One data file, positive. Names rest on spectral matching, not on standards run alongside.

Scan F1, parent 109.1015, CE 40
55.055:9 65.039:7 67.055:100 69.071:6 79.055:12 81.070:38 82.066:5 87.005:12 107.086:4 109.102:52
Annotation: Composition C8H13+; not identified further. Observed at 2.8 min.
Assigned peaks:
- 109.102 C8H13+ (precursor)
- 81.070 C6H9+ loss of C2H4
- 79.055 C6H7+ loss of C2H6
- 69.071 C5H9+ loss of C3H4
- 67.055 C5H7+ loss of C3H6
- 65.039 C5H5+ loss of C3H8
- 55.055 C4H7+ loss of C4H6

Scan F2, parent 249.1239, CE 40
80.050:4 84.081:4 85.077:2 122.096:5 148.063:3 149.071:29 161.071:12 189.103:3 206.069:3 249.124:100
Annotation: Best ion formula, uncertain: C13H17N2O3+. Observed at 2.7 min.
Assigned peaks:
- 249.124 C13H17N2O3+ (precursor)
- 189.103 C11H13N2O+ loss of C2H4O2
- 161.071 C9H9N2O+ loss of C4H8O2
- 149.071 C8H9N2O+
- 148.063 C8H8N2O+•
- 122.096 C8H12N+
- 85.077 C4H9N2+
- 84.081 C5H10N+
- 80.050 C5H6N+

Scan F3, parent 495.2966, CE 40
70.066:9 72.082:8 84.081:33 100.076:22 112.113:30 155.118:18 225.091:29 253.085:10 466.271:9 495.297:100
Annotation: C28H39N4O4+; most likely C28H38N4O4 as [M+H]+. No structure assigned. Class: Macrolactams. Observed at 2.6 min.
Assigned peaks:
- 495.297 C28H39N4O4+ (precursor)
- 466.271 C27H36N3O4+ loss of CH3N
- 253.085 C14H11N3O2+•
- 225.091 C15H13O2+
- 155.118 C8H15N2O+
- 112.113 C7H14N+
- 100.076 C5H10NO+
- 84.081 C5H10N+
- 72.082 C4H10N+
- 70.066 C4H8N+
Chance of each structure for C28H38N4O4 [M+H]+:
- 0.17 O=C1CC2NCCCNCCCCN(CCCN1)C(=O)CCc1ccc(O)c(c1)Oc1ccc2cc1 (in silico)
- 0.03 O=C1CC2NCCCNCCCCN(CCCN1)C(=O)C(Cc1ccc(O)cc1)c1cc2ccc1O (in silico)
- 0.80 none of these

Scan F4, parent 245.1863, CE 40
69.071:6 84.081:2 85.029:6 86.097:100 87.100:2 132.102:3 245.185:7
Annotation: Composition C12H25N2O3+; not identified further. Class: Carboxylic acids and derivatives. Observed at 2.5 min.
Assigned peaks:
- 245.185 C12H25N2O3+ (precursor)
- 86.097 C5H12N+
- 85.029 C4H5O2+
- 69.071 C5H9+

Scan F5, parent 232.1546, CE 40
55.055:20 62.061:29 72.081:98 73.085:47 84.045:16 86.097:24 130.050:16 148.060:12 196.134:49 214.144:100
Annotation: Composition C11H22NO4+; not identified further. Observed at 2.8 min.
Assigned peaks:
- 214.144 C11H20NO3+ loss of H2O
- 196.134 C11H18NO2+ loss of 2 H2O
- 148.060 C5H10NO4+ loss of C6H12
- 130.050 C5H8NO3+
- 86.097 C5H12N+
- 84.045 C4H6NO+
- 72.081 C4H10N+
- 62.061 C2H8NO+
- 55.055 C4H7+

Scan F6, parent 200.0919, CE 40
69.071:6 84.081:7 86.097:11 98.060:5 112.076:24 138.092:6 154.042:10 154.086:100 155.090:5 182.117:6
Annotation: Composition C9H14NO4+; not identified further. Observed at 2.5 min.
Assigned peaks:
- 154.086 C8H12NO2+ loss of CH2O2
- 138.092 C8H12NO+ loss of CH2O3
- 112.076 C6H10NO+ loss of C3H4O3
- 98.060 C5H8NO+
- 86.097 C5H12N+
- 84.081 C5H10N+
- 69.071 C5H9+
Chance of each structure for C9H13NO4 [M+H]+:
- 0.17 1-(2-oxopropanoyl)piperidine-2-carboxylic acid, CC(=O)C(=O)N1CCCCC1C(=O)O
- 0.05 3-hydroxy-2-(pent-4-ynoylamino)butanoic acid, C#CCCC(=O)NC(C(=O)O)C(C)O
- 0.03 C#CCCCC(=O)NC(CO)C(=O)O (in silico)
- 0.75 none of these

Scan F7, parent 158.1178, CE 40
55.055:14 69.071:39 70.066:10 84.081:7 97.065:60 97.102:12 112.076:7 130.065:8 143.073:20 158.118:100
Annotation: Composition C8H16NO2+; not identified further. Observed at 2.7 min.
Assigned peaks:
- 158.118 C8H16NO2+ (precursor)
- 112.076 C6H10NO+ loss of C2H6O
- 97.102 C7H13+ loss of CH3NO2
- 97.065 C6H9O+ loss of C2H7NO
- 84.081 C5H10N+ loss of C3H6O2
- 70.066 C4H8N+ loss of C4H8O2
- 69.071 C5H9+ loss of C3H7NO2
- 55.055 C4H7+

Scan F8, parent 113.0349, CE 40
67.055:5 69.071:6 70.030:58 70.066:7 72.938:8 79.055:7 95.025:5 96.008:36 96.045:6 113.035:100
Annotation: C4H5N2O2+; most likely C4H4N2O2 as [M+H]+. No structure assigned. Observed at 2.5 min.
Assigned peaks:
- 113.035 C4H5N2O2+ (precursor)
- 96.008 C4H2NO2+ loss of NH3
- 95.025 C4H3N2O+ loss of H2O
- 70.030 C3H4NO+ loss of HNCO
Chance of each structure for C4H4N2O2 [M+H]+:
- 0.38 Uracil, O=c1cc[nH]c(=O)[nH]1
- 0.62 none of these

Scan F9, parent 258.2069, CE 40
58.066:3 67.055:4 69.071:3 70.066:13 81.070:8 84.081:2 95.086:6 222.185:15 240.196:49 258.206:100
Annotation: C14H28NO3+; most likely C14H27NO3 as [M+H]+. No structure assigned. Observed at 2.8 min.
Assigned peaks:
- 258.206 C14H28NO3+ (precursor)
- 240.196 C14H26NO2+ loss of H2O
- 222.185 C14H24NO+ loss of 2 H2O
- 95.086 C7H11+
- 84.081 C5H10N+
- 81.070 C6H9+
- 70.066 C4H8N+
- 69.071 C5H9+
- 67.055 C5H7+
- 58.066 C3H8N+
Chance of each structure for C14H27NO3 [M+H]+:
- 0.46 CC1NC(CCCCCCCC(=O)O)CCC1O
- 0.54 none of these

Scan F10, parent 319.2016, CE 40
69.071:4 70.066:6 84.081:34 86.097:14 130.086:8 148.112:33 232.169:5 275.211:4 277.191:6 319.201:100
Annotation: Formula C18H26N2O3 ([M+H]+), rings plus double bonds: 7. No structure assigned. Observed at 2.5 min.
Assigned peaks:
- 319.201 C18H27N2O3+ (precursor)
- 277.191 C16H25N2O2+ loss of C2H2O
- 148.112 C10H14N+
- 130.086 C6H12NO2+
- 86.097 C5H12N+
- 84.081 C5H10N+
- 70.066 C4H8N+
- 69.071 C5H9+

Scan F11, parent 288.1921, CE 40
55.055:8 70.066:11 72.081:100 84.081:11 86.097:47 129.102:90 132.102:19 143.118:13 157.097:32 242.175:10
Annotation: C13H26N3O4+; most likely C13H25N3O4 as [M+H]+. No structure assigned. Observed at 2.5 min.
Assigned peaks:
- 157.097 C7H13N2O2+
- 143.118 C7H15N2O+
- 132.102 C6H14NO2+
- 129.102 C6H13N2O+
- 86.097 C5H12N+
- 84.081 C5H10N+
- 72.081 C4H10N+
- 70.066 C4H8N+
- 55.055 C4H7+
Chance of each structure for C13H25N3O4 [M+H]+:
- 0.36 Val-Gly-Ile, CCC(C)C(NC(=O)CNC(=O)C(N)C(C)C)C(=O)O
- 0.09 Val-Gly-Leu, CC(C)CC(NC(=O)CNC(=O)C(N)C(C)C)C(=O)O
- 0.55 none of these

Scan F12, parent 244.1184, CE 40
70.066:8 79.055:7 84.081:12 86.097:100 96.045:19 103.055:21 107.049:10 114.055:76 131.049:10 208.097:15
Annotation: Composition C11H18NO5+; not identified further. Observed at 2.6 min.
Assigned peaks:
- 208.097 C11H14NO3+ loss of 2 H2O
- 131.049 C9H7O+
- 114.055 C5H8NO2+
- 107.049 C7H7O+
- 103.055 C8H7+
- 96.045 C5H6NO+
- 86.097 C5H12N+
- 84.081 C5H10N+
- 79.055 C6H7+
- 70.066 C4H8N+

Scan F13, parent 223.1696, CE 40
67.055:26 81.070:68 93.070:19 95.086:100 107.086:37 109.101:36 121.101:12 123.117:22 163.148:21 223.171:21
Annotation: Composition C14H23O2+; not identified further. Observed at 2.8 min.
Assigned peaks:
- 223.171 C14H23O2+ (precursor)
- 163.148 C12H19+ loss of C2H4O2
- 123.117 C9H15+
- 121.101 C9H13+
- 109.101 C8H13+
- 107.086 C8H11+
- 95.086 C7H11+
- 93.070 C7H9+
- 81.070 C6H9+
- 67.055 C5H7+

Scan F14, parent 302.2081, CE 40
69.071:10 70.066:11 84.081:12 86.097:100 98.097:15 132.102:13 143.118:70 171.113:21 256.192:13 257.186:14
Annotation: C14H28N3O4+; most likely C14H27N3O4 as [M+H]+. No structure assigned. Observed at 2.8 min.
Assigned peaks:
- 257.186 C13H25N2O3+ loss of CH3NO
- 171.113 C8H15N2O2+
- 143.118 C7H15N2O+
- 132.102 C6H14NO2+
- 98.097 C6H12N+
- 86.097 C5H12N+
- 84.081 C5H10N+
- 70.066 C4H8N+
- 69.071 C5H9+
Chance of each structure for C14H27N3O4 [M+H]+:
- 0.17 Gly-Ile-Ile, CCC(C)C(NC(=O)C(NC(=O)CN)C(C)CC)C(=O)O
- 0.05 Gly-Leu-Ile, CCC(C)C(NC(=O)C(CC(C)C)NC(=O)CN)C(=O)O
- 0.04 Gly-Ile-Leu, CCC(C)C(NC(=O)CN)C(=O)NC(CC(C)C)C(=O)O
- 0.74 none of these

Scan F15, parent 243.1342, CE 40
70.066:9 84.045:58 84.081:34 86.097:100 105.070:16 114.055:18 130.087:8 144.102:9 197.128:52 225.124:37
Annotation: C11H19N2O4+; most likely C11H18N2O4 as [M+H]+. No structure assigned. Observed at 2.6 min.
Assigned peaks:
- 225.124 C11H17N2O3+ loss of H2O
- 144.102 C7H14NO2+ loss of C4H5NO2
- 130.087 C6H12NO2+
- 114.055 C5H8NO2+
- 105.070 C8H9+
- 86.097 C5H12N+
- 84.081 C5H10N+
- 84.045 C4H6NO+
- 70.066 C4H8N+
Chance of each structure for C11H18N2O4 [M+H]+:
- 0.18 CC(C)CC1NC(=O)C(CCC(=O)O)NC1=O
- 0.82 none of these

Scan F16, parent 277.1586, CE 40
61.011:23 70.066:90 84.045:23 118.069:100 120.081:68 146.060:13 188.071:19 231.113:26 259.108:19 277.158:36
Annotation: C12H25N2O3S+; most likely C12H24N2O3S as [M+H]+. No structure assigned. Observed at 2.6 min.
Assigned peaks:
- 277.158 C12H25N2O3S+ (precursor)
- 146.060 C9H8NO+
- 120.081 C8H10N+
- 118.069 C5H12NS+
- 84.045 C4H6NO+
- 70.066 C4H8N+
- 61.011 C2H5S+
Chance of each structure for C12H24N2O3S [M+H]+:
- 0.15 CCC(C)C(NC(=O)C(CCSC)NC)C(=O)O (in silico)
- 0.04 CNC(CCSC)C(=O)NC(CC(C)C)C(=O)O (in silico)
- 0.81 none of these

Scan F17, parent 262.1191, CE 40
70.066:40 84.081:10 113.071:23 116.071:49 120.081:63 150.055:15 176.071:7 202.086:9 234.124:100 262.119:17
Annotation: Best ion formula, uncertain: C13H16N3O3+. Observed at 2.6 min.
Assigned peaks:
- 262.119 C13H16N3O3+ (precursor)
- 234.124 C12H16N3O2+ loss of CO
- 176.071 C10H10NO2+ loss of C3H6N2O
- 150.055 C8H8NO2+
- 120.081 C8H10N+
- 116.071 C5H10NO2+
- 113.071 C5H9N2O+
- 84.081 C5H10N+
- 70.066 C4H8N+

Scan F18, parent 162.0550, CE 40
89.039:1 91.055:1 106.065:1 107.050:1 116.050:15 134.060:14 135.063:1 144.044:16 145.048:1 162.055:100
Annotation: Composition C9H8NO2+; not identified further. Class: Quinolines and derivatives. Possibly formed in the source. Observed at 2.6 min.
Assigned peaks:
- 162.055 C9H8NO2+ (precursor)
- 144.044 C9H6NO+ loss of H2O
- 134.060 C8H8NO+ loss of CO
- 116.050 C8H6N+ loss of CH2O2
- 107.050 C7H7O+ loss of C2HNO
- 106.065 C7H8N+ loss of C2O2
- 91.055 C7H7+ loss of C2HNO2
- 89.039 C7H5+ loss of C2H3NO2

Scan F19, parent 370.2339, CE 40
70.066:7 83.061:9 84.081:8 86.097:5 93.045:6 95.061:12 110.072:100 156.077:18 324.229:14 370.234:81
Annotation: Best ion formula, uncertain: C18H32N3O5+. Observed at 2.5 min.
Assigned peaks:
- 370.234 C18H32N3O5+ (precursor)
- 324.229 C17H30N3O3+ loss of CH2O2
- 156.077 C6H10N3O2+
- 110.072 C5H8N3+
- 95.061 C5H7N2+
- 93.045 C5H5N2+
- 86.097 C5H12N+
- 84.081 C5H10N+
- 83.061 C4H7N2+
- 70.066 C4H8N+

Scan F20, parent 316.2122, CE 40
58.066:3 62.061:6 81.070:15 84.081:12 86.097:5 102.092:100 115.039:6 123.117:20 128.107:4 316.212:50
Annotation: C16H30NO5+; most likely C16H29NO5 as [M+H]+. No structure assigned. Class: Fatty Acyls. Observed at 2.6 min.
Assigned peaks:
- 316.212 C16H30NO5+ (precursor)
- 128.107 C7H14NO+
- 123.117 C9H15+
- 115.039 C5H7O3+
- 102.092 C5H12NO+
- 86.097 C5H12N+
- 84.081 C5H10N+
- 81.070 C6H9+
- 62.061 C2H8NO+
Chance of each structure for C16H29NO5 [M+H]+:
- 0.10 COC(=O)CCC(=O)OCCN1C(C)(C)CC(O)CC1(C)C
- 0.04 CC1(C)CC(OC(=O)CCCC(=O)O)CC(C)(C)N1CCO (in silico)
- 0.04 COC(=O)CCC(=O)OC1CC(C)(C)N(CCO)C(C)(C)C1 (in silico)
- 0.82 none of these

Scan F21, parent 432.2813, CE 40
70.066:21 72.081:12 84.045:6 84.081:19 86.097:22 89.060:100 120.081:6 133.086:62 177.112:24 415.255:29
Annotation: Composition C18H42NO10+; not identified further. Class: Organooxygen compounds. Observed at 2.7 min.
Assigned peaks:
- 415.255 C18H39O10+ loss of NH3
- 177.112 C8H17O4+
- 133.086 C6H13O3+
- 89.060 C4H9O2+

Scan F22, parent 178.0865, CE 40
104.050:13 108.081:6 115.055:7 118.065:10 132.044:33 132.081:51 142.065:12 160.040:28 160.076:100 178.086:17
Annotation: Composition C10H12NO2+; not identified further. Observed at 2.8 min.
Assigned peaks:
- 178.086 C10H12NO2+ (precursor)
- 160.076 C10H10NO+ loss of H2O
- 142.065 C10H8N+ loss of 2 H2O
- 132.081 C9H10N+ loss of CH2O2
- 132.044 C8H6NO+ loss of C2H6O
- 118.065 C8H8N+ loss of C2H4O2
- 115.055 C9H7+ loss of CH5NO2
- 108.081 C7H10N+ loss of C3H2O2
- 104.050 C7H6N+ loss of C3H6O2

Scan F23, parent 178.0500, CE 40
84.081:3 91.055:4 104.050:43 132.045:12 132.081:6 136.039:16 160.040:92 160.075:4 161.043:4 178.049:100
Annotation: Composition C9H8NO3+; not identified further. Observed at 2.6 min.
Assigned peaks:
- 178.049 C9H8NO3+ (precursor)
- 160.040 C9H6NO2+ loss of H2O
- 136.039 C7H6NO2+ loss of C2H2O
- 132.045 C8H6NO+ loss of CH2O2
- 104.050 C7H6N+ loss of C2H2O3
- 91.055 C7H7+ loss of C2HNO3
Chance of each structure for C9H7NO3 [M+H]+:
- 0.08 2-hydroxy-1H-indole-3-carboxylic acid, O=C(O)c1c(O)[nH]c2ccccc12
- 0.06 ABOA, CC(=O)c1cccc2oc(=O)[nH]c12
- 0.86 none of these

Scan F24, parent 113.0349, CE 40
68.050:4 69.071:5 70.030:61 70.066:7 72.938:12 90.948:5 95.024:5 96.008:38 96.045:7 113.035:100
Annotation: C4H5N2O2+; most likely C4H4N2O2 as [M+H]+. No structure assigned. Observed at 2.8 min.
Assigned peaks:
- 113.035 C4H5N2O2+ (precursor)
- 96.008 C4H2NO2+ loss of NH3
- 95.024 C4H3N2O+ loss of H2O
- 70.030 C3H4NO+ loss of HNCO
Chance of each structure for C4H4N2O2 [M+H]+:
- 0.38 Uracil, O=c1cc[nH]c(=O)[nH]1
- 0.62 none of these

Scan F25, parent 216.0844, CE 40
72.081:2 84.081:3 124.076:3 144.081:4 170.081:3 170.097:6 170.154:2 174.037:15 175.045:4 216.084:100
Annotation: Level 4: C13H13NS | [M+H]+. Observed at 2.8 min.
Assigned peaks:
- 216.084 C13H14NS+ (precursor)
- 175.045 C10H9NS+•
- 174.037 C10H8NS+ loss of C3H6
- 170.097 C12H12N+ loss of CH2S
- 144.081 C10H10N+ loss of C3H4S
- 84.081 C5H10N+

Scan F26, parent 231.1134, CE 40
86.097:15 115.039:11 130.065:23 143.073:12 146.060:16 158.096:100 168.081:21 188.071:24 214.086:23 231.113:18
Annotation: Tentative: Tetrahydroharman-3-carboxylic acid (C13H14N2O2, [M+H]+), CC1NC(C(=O)O)Cc2c1[nH]c1ccccc21, or a close isomer. Belongs to Alkaloids and derivatives / Harmala alkaloids. Observed at 2.7 min.
Assigned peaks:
- 231.113 C13H15N2O2+ (precursor)
- 188.071 C11H10NO2+ loss of C2H5N
- 168.081 C12H10N+ loss of CH5NO2
- 158.096 C11H12N+ loss of C2H3NO2
- 146.060 C9H8NO+ loss of C4H7NO
- 143.073 C10H9N+•
- 130.065 C9H8N+

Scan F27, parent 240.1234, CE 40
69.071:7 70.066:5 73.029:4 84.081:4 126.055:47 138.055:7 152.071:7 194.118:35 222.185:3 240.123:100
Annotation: C12H18NO4+; most likely C12H17NO4 as [M+H]+. No structure assigned. Class: Carboxylic acids and derivatives. Observed at 2.7 min.
Assigned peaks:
- 240.123 C12H18NO4+ (precursor)
- 194.118 C11H16NO2+ loss of CH2O2
- 152.071 C8H10NO2+ loss of C4H8O2
- 138.055 C7H8NO2+
- 126.055 C6H8NO2+
- 84.081 C5H10N+
- 73.029 C3H5O2+
- 70.066 C4H8N+
- 69.071 C5H9+
Chance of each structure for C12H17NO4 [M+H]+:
- 0.14 Cc1c(O)c(=O)ccn1C(CC(C)C)C(=O)O
- 0.10 Cc1cc(O)cc(=O)n1C(CC(C)C)C(=O)O
- 0.04 CCC(C)C(C(=O)O)n1ccc(=O)c(O)c1C
- 0.72 none of these

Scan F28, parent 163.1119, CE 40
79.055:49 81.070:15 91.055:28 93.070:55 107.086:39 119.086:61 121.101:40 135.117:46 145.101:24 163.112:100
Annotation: Composition C11H15O+; not identified further. Observed at 2.9 min.
Assigned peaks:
- 163.112 C11H15O+ (precursor)
- 145.101 C11H13+ loss of H2O
- 135.117 C10H15+ loss of CO
- 121.101 C9H13+ loss of C2H2O
- 119.086 C9H11+ loss of C2H4O
- 107.086 C8H11+ loss of C3H4O
- 93.070 C7H9+ loss of C4H6O
- 91.055 C7H7+ loss of C4H8O
- 81.070 C6H9+ loss of C5H6O
- 79.055 C6H7+ loss of C5H8O

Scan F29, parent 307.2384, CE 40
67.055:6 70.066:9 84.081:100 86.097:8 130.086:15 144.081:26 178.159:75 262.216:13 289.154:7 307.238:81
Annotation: Composition C18H31N2O2+; not identified further. Class: Carboxylic acids and derivatives. Observed at 2.6 min.
Assigned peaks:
- 307.238 C18H31N2O2+ (precursor)
- 262.216 C17H28NO+ loss of CH3NO
- 178.159 C12H20N+
- 144.081 C10H10N+
- 130.086 C6H12NO2+
- 86.097 C5H12N+
- 84.081 C5H10N+
- 70.066 C4H8N+
- 67.055 C5H7+

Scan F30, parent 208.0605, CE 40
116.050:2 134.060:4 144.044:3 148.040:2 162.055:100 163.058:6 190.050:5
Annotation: C10H10NO4+; most likely C10H9NO4 as [M+H]+. No structure assigned. Observed at 2.5 min.
Assigned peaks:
- 190.050 C10H8NO3+ loss of H2O
- 162.055 C9H8NO2+ loss of CH2O2
- 134.060 C8H8NO+ loss of C2H2O3
Chance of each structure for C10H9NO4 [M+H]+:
- 0.08 2-(6-hydroxy-2-oxo-1,3-dihydroindol-3-yl)acetic acid, O=C(O)CC1C(=O)Nc2cc(O)ccc21
- 0.07 2-(7-hydroxy-2-oxo-1,3-dihydroindol-3-yl)acetic acid, O=C(O)CC1C(=O)Nc2c(O)cccc21
- 0.05 2-(5-hydroxy-2-oxo-1,3-dihydroindol-3-yl)acetic acid, O=C(O)CC1C(=O)Nc2ccc(O)cc21 (in silico)
- 0.80 none of these

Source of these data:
Sample origin: Mus musculus
Mass spectrometer: ABI Sciex 5600 TripleTOF
Study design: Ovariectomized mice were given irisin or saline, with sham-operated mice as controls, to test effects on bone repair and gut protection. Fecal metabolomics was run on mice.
Preparation in this study: Feces thawed on ice, homogenized in methanol/water (80:20), centrifuged, filtered; reversed-phase UPLC BEH C18 with ABI Sciex 5600 TripleTOF.
Treatment: ovariectomy plus saline injection
Material: Feces
Run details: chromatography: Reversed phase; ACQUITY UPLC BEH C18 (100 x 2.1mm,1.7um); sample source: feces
Data set: Irisin promotes bone tissue repair and intestinal protection in osteoporotic mice
